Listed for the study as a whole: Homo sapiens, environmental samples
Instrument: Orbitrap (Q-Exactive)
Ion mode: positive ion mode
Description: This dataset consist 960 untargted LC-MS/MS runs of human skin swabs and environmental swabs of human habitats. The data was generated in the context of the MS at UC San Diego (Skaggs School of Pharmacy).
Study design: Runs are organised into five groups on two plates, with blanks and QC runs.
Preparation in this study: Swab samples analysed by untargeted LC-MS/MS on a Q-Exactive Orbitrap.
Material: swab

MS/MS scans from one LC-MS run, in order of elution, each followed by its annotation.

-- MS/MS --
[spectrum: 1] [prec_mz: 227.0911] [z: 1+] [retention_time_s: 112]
> 95.0496 19 C6H7O+;
> 99.0445 28 C5H7O2+;
> 109.0651 17 C7H9O+;
> 123.0807 9 C8H11O+;
> 125.0600 5 C7H9O2+;
> 135.0441 6 C8H7O2+;
> 135.0804 11 C9H11O+;
> 137.0597 7 C8H9O2+;
> 139.0754 18 C8H11O2+;
> 151.0753 7 C9H11O2+;
> 151.1118 6;
> 152.0468 9;
> 153.0910 9 C9H13O2+;
> 155.0702 9 C8H11O3+;
> 163.0388 9 C9H7O3+;
> 166.0625 23 C9H10O3+•;
> 167.0702 100 C9H11O3+;
> 168.0736 12;
> 169.1222 8;
> 178.0624 62 C10H10O3+•;
> 179.0661 9;
> 181.0858 20 C10H13O3+;
> 183.0652 6 C9H11O4+;
> 195.0652 22 C10H11O4+;
> 196.0717 6;
> 209.0807 51 C11H13O4+;
> 210.0840 8;
> 227.0910 26 precursor
Annotation: Ion formula C11H15O5+; adduct and structure open. May be an in-source fragment.

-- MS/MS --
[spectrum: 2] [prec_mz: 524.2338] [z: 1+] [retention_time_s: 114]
> 85.0289 4 C4H5O2+;
> 97.0299 3;
> 107.0507 4;
> 115.0406 3;
> 133.0498 3;
> 135.0825 2;
> 153.0569 2;
> 163.0754 7 C10H11O2+;
> 167.0728 6;
> 185.0809 13 C9H13O4+;
> 186.0867 1;
> 195.1016 100 C11H15O3+;
> 196.1050 14;
> 209.0837 3;
> 211.0753 20 C14H11O2+;
> 225.0909 3;
> 251.1101 2;
> 253.0859 5 C16H13O3+;
> 269.1223 2;
> 275.1060 5 C19H15O2+;
> 281.1068 2;
> 293.1171 4;
> 311.1275 11;
> 327.0918 1;
> 345.0975 2;
> 347.1528 2;
> 447.3551 1;
> 465.2398 2
Annotation: Ion C22H38NO13+, likely [M+NH4]+ of C22H34O13; structure open.

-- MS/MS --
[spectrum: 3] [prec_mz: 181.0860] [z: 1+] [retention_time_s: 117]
> 79.0548 18 C6H7+;
> 81.0704 26 C6H9+;
> 93.0704 54 C7H9+;
> 95.0496 85 C6H7O+;
> 95.0860 35 C7H11+;
> 97.0652 46 C6H9O+;
> 99.0444 67 C5H7O2+;
> 99.0808 18 C6H11O+;
> 107.0859 31 C8H11+;
> 109.0652 22 C7H9O+;
> 109.1014 20 C8H13+;
> 111.0808 21 C7H11O+;
> 113.9639 54;
> 119.0858 24 C9H11+;
> 121.0286 27 C7H5O2+;
> 121.0650 27 C8H9O+;
> 121.1014 38;
> 123.0443 34 C7H7O2+;
> 123.0806 87 C8H11O+;
> 125.0598 54 C7H9O2+;
> 131.9744 21;
> 135.0804 78 C9H11O+;
> 137.0961 43 C9H13O+;
> 139.0753 23 C8H11O2+;
> 153.0909 20 C9H13O2+;
> 163.0752 100 C10H11O2+;
> 165.0909 49;
> 181.0857 88 precursor
Annotation: Ion formula C10H13O3+; adduct and structure open.

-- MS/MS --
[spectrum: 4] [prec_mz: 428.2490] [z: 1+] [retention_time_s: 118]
> 83.0497 12 C5H7O+;
> 86.0979 7;
> 87.0446 52 C4H7O2+;
> 89.0602 100 C4H9O2+;
> 95.0498 8 C6H7O+;
> 99.0445 35 C5H7O2+;
> 102.0565 6;
> 103.0395 18 C4H7O3+;
> 107.0718 7;
> 111.0456 28;
> 113.0611 5;
> 114.0929 7;
> 125.0615 6;
> 129.0565 13;
> 131.0701 10 C6H11O3+;
> 133.0860 56 C6H13O3+;
> 137.0616 5;
> 155.0703 22 C8H11O3+;
> 173.0808 17 C8H13O4+;
> 175.0992 6;
> 177.1123 13 C8H17O4+;
> 217.1069 10 C10H17O5+;
> 239.1517 5;
> 261.1323 10;
> 323.1755 5;
> 367.2032 5;
> 411.2222 59 C18H35O10+;
> 412.2259 20
Annotation: Ion formula C18H38NO10+; adduct and structure open.

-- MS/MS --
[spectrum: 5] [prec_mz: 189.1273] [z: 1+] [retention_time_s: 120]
> 86.0607 7;
> 91.0547 6 C7H7+;
> 93.0704 7 C7H9+;
> 95.0496 6 C6H7O+;
> 105.0714 13;
> 105.9635 6;
> 107.0871 9;
> 116.9678 7;
> 119.0858 21 C9H11+;
> 131.0873 17;
> 133.0651 7 C9H9O+;
> 133.1014 10 C10H13+;
> 135.0806 9 C9H11O+;
> 139.9839 13;
> 145.1011 17 C11H13+;
> 147.0804 13 C10H11O+;
> 147.1169 21 C11H15+;
> 149.0234 10;
> 149.0964 7 C10H13O+;
> 156.0933 14 C12H12+•;
> 159.0693 8;
> 159.1170 5 C12H15+;
> 161.0962 8 C11H13O+;
> 161.1326 14 C12H17+;
> 167.9794 23;
> 171.1167 31 C13H15+;
> 174.1038 10 C12H14O+•;
> 189.1273 100 precursor
Annotation: Ion formula C13H17O+; adduct and structure open.

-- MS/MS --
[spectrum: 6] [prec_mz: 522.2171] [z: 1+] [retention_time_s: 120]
> 81.0347 5;
> 85.0290 61 C4H5O2+;
> 89.0608 4;
> 97.0289 20 C5H5O2+;
> 99.0445 16 C5H7O2+;
> 103.0394 76 C4H7O3+;
> 109.0286 11 C6H5O2+;
> 127.0391 100 C6H7O3+;
> 128.0441 7;
> 145.0495 64 C6H9O4+;
> 146.0548 5;
> 163.0600 34 C6H11O5+;
> 181.0859 56 C10H13O3+;
> 182.0913 5;
> 187.0625 9;
> 195.1018 11 C11H15O3+;
> 199.0965 31 C10H15O4+;
> 205.0733 6;
> 209.0808 13 C11H13O4+;
> 223.0967 12 C12H15O4+;
> 247.1006 7;
> 261.1162 7;
> 265.1078 13 C14H17O5+;
> 271.0844 4;
> 289.1074 16;
> 290.1132 4;
> 307.1198 13;
> 447.3549 6
Annotation: Ion C22H36NO13+, likely [M+NH4]+ of C22H32O13; structure open.

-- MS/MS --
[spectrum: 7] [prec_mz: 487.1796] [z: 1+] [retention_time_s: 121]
> 81.0342 15 C5H5O+;
> 85.0290 42 C4H5O2+;
> 89.0611 12;
> 99.0456 14;
> 103.0394 32 C4H7O3+;
> 109.0289 22 C6H5O2+;
> 123.0457 12;
> 127.0391 74 C6H7O3+;
> 137.0614 12;
> 145.0515 40;
> 147.0461 12;
> 179.0704 18 C10H11O3+;
> 181.0858 55 C10H13O3+;
> 187.0777 12;
> 191.0730 11;
> 193.0860 16 C11H13O3+;
> 195.1021 14 C11H15O3+;
> 209.0807 100 C11H13O4+;
> 211.0995 11;
> 219.1057 14;
> 223.0968 26 C12H15O4+;
> 229.0897 11;
> 247.0972 34 C14H15O4+;
> 261.1124 31 C15H17O4+;
> 265.1068 32 C14H17O5+;
> 289.1066 51 C16H17O5+;
> 290.1150 11 C16H18O5+•;
> 307.1171 25 C16H19O6+
Annotation: Ion formula C22H31O12+; adduct and structure open.

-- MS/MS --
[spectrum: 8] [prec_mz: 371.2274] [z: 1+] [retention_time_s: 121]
> 87.0446 4 C4H7O2+;
> 89.0602 100 C4H9O2+ (*CCOCCO);
> 90.0635 5;
> 107.0706 1;
> 131.0704 1;
> 133.0860 57 C6H13O3+ (*CCOCCOCCO);
> 134.0893 5;
> 163.0389 3;
> 177.1120 12 C8H17O4+ (*CCOCCOCCOCCO);
> 178.1153 2;
> 221.1382 2;
> 283.1752 1;
> 327.2017 1;
> 371.2276 4 precursor
Annotation: C16H34O9, seen as [M+H]+; assigned to Octaethylene glycol, OCCOCCOCCOCCOCCOCCOCCOCCO. Class: Organooxygen compounds.
Ranked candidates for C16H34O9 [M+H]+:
- 92% Octaethylene glycol, OCCOCCOCCOCCOCCOCCOCCOCCO
- 8% not listed

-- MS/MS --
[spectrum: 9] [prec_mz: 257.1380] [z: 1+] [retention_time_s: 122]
> 95.0496 5 C6H7O+;
> 95.0859 3;
> 97.0652 5 C6H9O+;
> 99.0445 7 C5H7O2+;
> 101.0601 5 C5H9O2+;
> 105.0702 17 C8H9+;
> 109.0651 4 C7H9O+;
> 111.0806 4 C7H11O+;
> 123.0807 3;
> 133.0648 63 C9H9O+;
> 134.0682 7;
> 135.0806 3;
> 137.0597 100 C8H9O2+;
> 138.0630 10;
> 139.0752 3;
> 153.0911 3;
> 163.0753 7 C10H11O2+;
> 165.0910 35 C10H13O2+;
> 166.0946 5;
> 175.0753 4 C11H11O2+;
> 177.0910 4;
> 181.0856 4 C10H13O3+;
> 183.1015 7 C10H15O3+;
> 203.1065 3;
> 205.1222 4;
> 221.1173 5 C13H17O3+;
> 223.1324 6;
> 257.1373 5 precursor
Annotation: Ion C13H21O5+, likely [M+H]+ of C13H20O5; structure open.
Ranked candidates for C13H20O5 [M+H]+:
- 18% 2-[4-(3-Hydroxypropyl)-2-methoxyphenoxy]-1,3-propanediol, COc1cc(CCCO)ccc1OC(CO)CO
- 82% not listed

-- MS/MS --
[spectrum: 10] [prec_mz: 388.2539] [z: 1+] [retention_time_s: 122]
> 87.0446 4;
> 89.0602 100 C4H9O2+ (*CCOCCO);
> 90.0635 5;
> 95.0861 1;
> 131.0704 2;
> 133.0860 71 C6H13O3+ (*CCOCCOCCO);
> 134.0893 6;
> 177.1121 21 C8H17O4+ (*CCOCCOCCOCCO);
> 178.1151 2;
> 207.1373 1;
> 221.1381 3;
> 239.1483 1;
> 283.1750 3;
> 327.2013 3;
> 371.2273 28 C16H35O9+;
> 372.2310 7
Annotation: C16H34O9, seen as [M+NH4]+; assigned to Octaethylene glycol, OCCOCCOCCOCCOCCOCCOCCOCCO. Class: Organooxygen compounds.
Ranked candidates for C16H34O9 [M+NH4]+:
- 90% Octaethylene glycol, OCCOCCOCCOCCOCCOCCOCCOCCO
- 10% not listed

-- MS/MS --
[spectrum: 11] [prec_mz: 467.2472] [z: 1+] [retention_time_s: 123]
> 107.0507 1;
> 123.0453 1;
> 163.0752 4 C10H11O2+;
> 164.0813 1;
> 167.0701 6 C9H11O3+;
> 168.0734 1;
> 177.0696 1 C14H9+;
> 181.0522 1;
> 195.1016 3 C11H15O3+;
> 196.1078 1;
> 209.0835 1;
> 211.0986 1;
> 213.1121 7 C11H17O4+;
> 214.1154 2;
> 232.0703 2;
> 287.1487 2;
> 288.1535 1;
> 426.2401 1;
> 449.1977 1;
> 467.2464 100 precursor
Annotation: Ion C19H40NaO11+, likely [M+Na]+ of C19H40O11; structure open. Another ion of the same compound would help confirm this.

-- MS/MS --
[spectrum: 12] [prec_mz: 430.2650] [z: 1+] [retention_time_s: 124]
> 86.0969 8;
> 87.0446 56 C4H7O2+;
> 88.0407 5;
> 89.0602 97 C4H9O2+;
> 103.0394 100 C4H7O3+;
> 114.0917 7;
> 123.0458 8;
> 130.0502 12;
> 131.0704 21 C6H11O3+;
> 133.0860 87 C6H13O3+;
> 147.0672 16;
> 151.0390 20 C8H7O3+;
> 161.0619 5;
> 163.0389 15 C9H7O3+;
> 163.0965 7 C7H15O4+;
> 175.0965 12 C8H15O4+;
> 177.1120 31 C8H17O4+;
> 191.0942 9;
> 235.1212 11 C13H17NO3+•;
> 269.1904 5;
> 280.0865 7;
> 303.0908 5;
> 327.2011 14 C14H31O8+;
> 339.2072 5;
> 371.2339 6;
> 385.2064 52 C16H33O10+;
> 386.2174 11;
> 430.2640 22 precursor
Annotation: Ion C18H40NO10+, likely [M+NH4]+ of C18H36O10; structure open.
Ranked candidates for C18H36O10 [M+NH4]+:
- 35% CCOC(=O)COCCOCCOCCOCCOCCOCCOCCO
- 13% COC(=O)CCOCCOCCOCCOCCOCCOCCOCCO
- 52% not listed

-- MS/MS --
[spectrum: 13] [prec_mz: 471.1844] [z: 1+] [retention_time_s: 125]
> 83.0506 2;
> 85.0299 2;
> 87.0446 8 C4H7O2+;
> 89.0602 23 C4H9O2+;
> 95.0506 2;
> 99.0445 9 C5H7O2+;
> 111.0444 6 C6H7O2+;
> 113.0226 2 C5H5O3+;
> 125.0616 2;
> 129.0548 4 C6H9O3+;
> 133.0860 15 C6H13O3+;
> 137.0613 2;
> 155.0703 7 C8H11O3+;
> 173.0809 7 C8H13O4+;
> 177.1121 3 C8H17O4+;
> 181.0522 2;
> 184.0758 2;
> 185.0422 3 C6H10NaO5+;
> 217.1074 5 C10H17O5+;
> 234.0862 16 C11H15NaO4+•;
> 235.0918 3;
> 259.0830 6;
> 261.1328 3 C12H21O6+;
> 277.1040 3 C13H18NaO5+;
> 441.1734 6 C19H30NaO10+;
> 455.2487 12;
> 456.2616 2;
> 471.1833 100 precursor
Annotation: Ion C20H32NaO11+, likely [M+Na]+ of C20H32O11; structure open.

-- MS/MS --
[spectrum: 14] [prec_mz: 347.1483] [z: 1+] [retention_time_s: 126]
> 107.0495 18 C7H7O+;
> 121.0650 17 C8H9O+;
> 123.0442 16 C7H7O2+;
> 129.0701 15 C10H9+;
> 137.0597 24 C8H9O2+;
> 147.0440 38 C9H7O2+;
> 147.0803 12 C10H11O+;
> 149.0597 28 C9H9O2+;
> 151.0753 10 C9H11O2+;
> 153.0546 19 C8H9O3+;
> 157.0647 17 C11H9O+;
> 163.0753 13 C10H11O2+;
> 167.0702 84 C9H11O3+;
> 168.0737 10;
> 175.0753 100 C11H11O2+;
> 176.0787 13;
> 180.0778 11 C10H12O3+•;
> 181.0858 80 C10H13O3+;
> 182.0892 10;
> 185.0809 13 C9H13O4+;
> 193.0859 16 C11H13O3+;
> 211.0752 38 C14H11O2+;
> 243.1015 9 C15H15O3+;
> 269.0833 10;
> 271.0963 17 C16H15O4+;
> 301.1066 26 C17H17O5+;
> 303.1212 9;
> 329.1379 12 C19H21O5+
Annotation: Ion formula C19H23O6+; adduct and structure open.

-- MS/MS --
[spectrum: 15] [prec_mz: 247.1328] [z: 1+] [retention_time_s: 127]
> 93.0703 17 C7H9+;
> 95.0496 57 C6H7O+;
> 105.0702 30 C8H9+;
> 107.0858 18 C8H11+;
> 119.0857 40 C9H11+;
> 123.0806 65 C8H11O+;
> 124.0870 20;
> 131.0855 39 C10H11+;
> 135.0804 24 C9H11O+;
> 143.0856 24 C11H11+;
> 145.1012 42 C11H13+;
> 159.0804 60 C11H11O+;
> 159.1167 29 C12H15+;
> 161.0961 19 C11H13O+;
> 171.1166 22 C13H15+;
> 173.0959 18 C12H13O+;
> 173.1325 21 C13H17+;
> 183.1194 23;
> 187.0756 18 C12H11O2+;
> 187.1115 34 C13H15O+;
> 189.0909 34 C12H13O2+;
> 199.1116 100 C14H15O+;
> 200.1150 18;
> 201.1273 30 C14H17O+;
> 211.1120 43 C15H15O+;
> 217.1221 32 C14H17O2+;
> 229.1225 32 C15H17O2+;
> 247.1325 89 precursor
Annotation: Ion formula C15H19O3+; adduct and structure open.

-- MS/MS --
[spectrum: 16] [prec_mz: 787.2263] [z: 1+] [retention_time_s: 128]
> 85.0289 9 C4H5O2+;
> 97.0298 1;
> 129.0545 2;
> 181.0519 1;
> 287.0543 2;
> 302.0469 1;
> 317.0653 100 C16H13O7+;
> 318.0687 19;
> 319.0756 2;
> 479.1182 16 C22H23O12+;
> 480.1208 5
Annotation: Ion formula C34H43O21+; adduct and structure open.
Ranked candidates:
- 12% COc1cc(-c2oc3cc(OC4OC(COC5OC(C)C(O)C(O)C5O)C(O)C(O)C4O)cc(O)c3c(=O)c2OC2OC(CO)C(O)C(O)C2O)ccc1O as [M+H]+
- 8% COc1cc(-c2oc3cc(OC4OC(CO)C(O)C(O)C4O)cc(O)c3c(=O)c2OC2OC(COC3OC(C)C(O)C(O)C3O)C(O)C(O)C2O)ccc1O as [M+H]+
- 7% COc1ccc(-c2oc3cc(OC4OC(CO)C(O)C(O)C4O)cc(O)c3c(=O)c2OC2OC(COC3OC(C)C(O)C(O)C3O)C(O)C(O)C2O)cc1O as [M+H]+
- 7% COc1cc(-c2[o+]c3cc(O)cc(OC4OC(CO)C(O)C(O)C4O)c3cc2OC2OC(COC3OC(C)C(O)C(O)C3O)C(O)C(O)C2O)cc(O)c1O as [M]+
- 66% not listed

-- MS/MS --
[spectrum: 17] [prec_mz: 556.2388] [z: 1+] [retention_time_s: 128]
> 85.0298 7;
> 89.0611 13;
> 123.0455 4;
> 133.0859 9 C6H13O3+;
> 137.0597 9 C8H9O2+;
> 147.0443 9 C9H7O2+;
> 149.0617 6;
> 151.0408 6;
> 153.0566 6;
> 157.0670 5;
> 161.0621 4;
> 163.0772 5;
> 167.0700 34 C9H11O3+;
> 175.0753 39 C11H11O2+;
> 176.0811 5;
> 181.0495 12 C9H9O4+;
> 181.0857 32 C10H13O3+;
> 189.0938 5;
> 193.0887 11 C14H11N+•;
> 212.1219 5;
> 271.0968 7 C16H15O4+;
> 301.1070 12 C17H17O5+;
> 303.1213 7;
> 329.1378 21 C19H21O5+;
> 330.1412 6;
> 347.1488 100 C19H23O6+;
> 348.1516 27;
> 459.2787 7
Annotation: Ion C26H38NO12+, likely [M+NH4]+ of C26H34O12; structure open.

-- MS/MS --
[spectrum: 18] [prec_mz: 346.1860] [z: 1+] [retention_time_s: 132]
> 85.0289 17 C4H5O2+;
> 95.0496 2;
> 97.0288 4;
> 107.0494 100 C7H7O+;
> 108.0527 9;
> 109.0286 2;
> 127.0390 5 C6H7O3+;
> 137.0597 3;
> 145.0495 6 C6H9O4+;
> 149.0600 2;
> 149.0960 37 C10H13O+;
> 150.0993 5;
> 173.0597 5 C11H9O2+;
> 184.0566 3;
> 193.0638 2;
> 197.0958 2;
> 211.0751 43;
> 212.0784 5;
> 215.1064 4 C14H15O2+;
> 225.0907 6;
> 233.1158 2;
> 251.1066 5;
> 253.0856 9;
> 257.0955 3;
> 269.1167 2;
> 275.1046 6;
> 293.1156 3;
> 311.1266 4
Annotation: Ion C16H28NO7+, likely [M+NH4]+ of C16H24O7; structure open.
Ranked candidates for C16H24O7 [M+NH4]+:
- 46% Rhododendrin, CC(CCc1ccc(O)cc1)OC1OC(CO)C(O)C(O)C1O
- 17% CC(O)CCc1ccc(OC2OC(CO)C(O)C(O)C2O)cc1
- 37% not listed

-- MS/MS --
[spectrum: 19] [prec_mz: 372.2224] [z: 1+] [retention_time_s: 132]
> 87.0446 6 C4H7O2+;
> 89.0602 100 C4H9O2+;
> 90.0634 5;
> 97.0289 2;
> 103.0393 3;
> 103.0757 3;
> 105.0338 4;
> 107.0495 6 C7H7O+;
> 114.0918 4;
> 117.0548 5 C5H9O3+;
> 133.0860 79 C6H13O3+;
> 134.0893 6;
> 143.0942 7;
> 177.1120 22 C8H17O4+;
> 178.1154 3;
> 184.0571 5;
> 193.0623 5;
> 202.1069 3;
> 205.1068 5;
> 221.1382 3;
> 239.1487 4 C10H23O6+;
> 250.0778 8;
> 272.1492 3;
> 283.1746 4;
> 327.2009 40 C14H31O8+;
> 328.2043 8;
> 355.1955 11 C15H31O9+;
> 367.1054 3
Annotation: Ion C15H34NO9+, likely [M+NH4]+ of C15H30O9; structure open. Class: Carboxylic acids and derivatives.
Ranked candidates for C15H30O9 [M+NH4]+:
- 43% O=C(O)CCOCCOCCOCCOCCOCCOCCO
- 9% COC(=O)COCCOCCOCCOCCOCCOCCO
- 48% not listed

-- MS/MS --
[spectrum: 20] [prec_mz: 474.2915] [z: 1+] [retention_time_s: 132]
> 87.0446 17 C4H7O2+;
> 88.0399 3;
> 89.0602 100 C4H9O2+;
> 103.0393 19 C4H7O3+;
> 107.0708 2;
> 131.0703 7 C6H11O3+;
> 133.0860 75 C6H13O3+;
> 134.0895 2;
> 147.0652 4;
> 175.0965 3;
> 177.1120 23 C8H17O4+;
> 181.0494 2;
> 187.1077 2;
> 191.0915 2;
> 207.1222 2;
> 216.1229 2;
> 221.1383 4 C10H21O5+;
> 235.1171 2;
> 239.1483 2;
> 262.1284 2;
> 283.1743 2;
> 327.2009 2;
> 371.2272 6 C16H35O9+;
> 415.2523 5 C18H39O10+;
> 429.2328 7 C18H37O11+;
> 430.2350 2;
> 459.2798 12;
> 474.2901 5 precursor
Annotation: Ion C20H44NO11+, likely [M+NH4]+ of C20H40O11; structure open.
Ranked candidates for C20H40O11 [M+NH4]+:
- 19% CCOC(=O)COCCOCCOCCOCCOCCOCCOCCOCCO (in silico)
- 81% not listed

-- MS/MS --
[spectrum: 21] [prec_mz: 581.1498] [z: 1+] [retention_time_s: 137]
> 85.0289 5 C4H5O2+;
> 287.0546 37 C15H11O6+;
> 288.0580 7;
> 299.0545 50 C16H11O6+;
> 300.0586 13;
> 311.0546 13 C17H11O6+;
> 312.0580 3;
> 325.0699 5 C18H13O6+;
> 329.0651 100 C17H13O7+;
> 330.0684 23;
> 339.0856 9 C19H15O6+;
> 353.0651 35 C19H13O7+;
> 354.0686 9;
> 359.0756 5 C18H15O8+;
> 365.0655 4;
> 367.0807 7 C20H15O7+;
> 377.0648 5;
> 383.0757 19 C20H15O8+;
> 384.0790 6;
> 395.0755 16;
> 396.0792 4;
> 413.0862 28 C21H17O9+;
> 414.0894 8;
> 431.0967 34 C21H19O10+;
> 432.1004 10;
> 449.1072 69 C21H21O11+;
> 450.1104 19;
> 581.1492 5 precursor
Annotation: Ion formula C26H29O15+; adduct and structure open. Class: Flavonoids.

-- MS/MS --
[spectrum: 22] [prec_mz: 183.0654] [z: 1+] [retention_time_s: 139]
> 77.0391 2;
> 81.0704 2;
> 93.0703 2;
> 95.0496 71 C6H7O+;
> 95.0859 3;
> 96.0528 5;
> 97.0652 2;
> 99.0444 2;
> 105.0450 3;
> 113.9638 2;
> 119.0857 1;
> 121.1013 2;
> 123.0442 100 C7H7O2+;
> 123.0803 5;
> 124.0474 10;
> 125.0597 14 C7H9O2+;
> 137.0961 2;
> 140.0467 26 C7H8O3+•;
> 141.0496 2;
> 153.0545 24 C8H9O3+;
> 154.0623 7;
> 155.0701 35 C8H11O3+;
> 156.0734 4;
> 165.0546 1;
> 165.0909 3;
> 169.0494 1;
> 170.0571 2;
> 183.0651 10 precursor
Annotation: Ion C9H11O4+, likely [M+H]+ of C9H10O4; structure open.
Ranked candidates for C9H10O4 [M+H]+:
- 29% Syringaldehyde, COc1cc(C=O)cc(OC)c1O
- 3% 5-hydroxy-2,4-dimethoxybenzaldehyde, COc1cc(OC)c(C=O)cc1O
- 3% 4-hydroxy-2,5-dimethoxybenzaldehyde, COc1cc(C=O)c(OC)cc1O
- 65% not listed
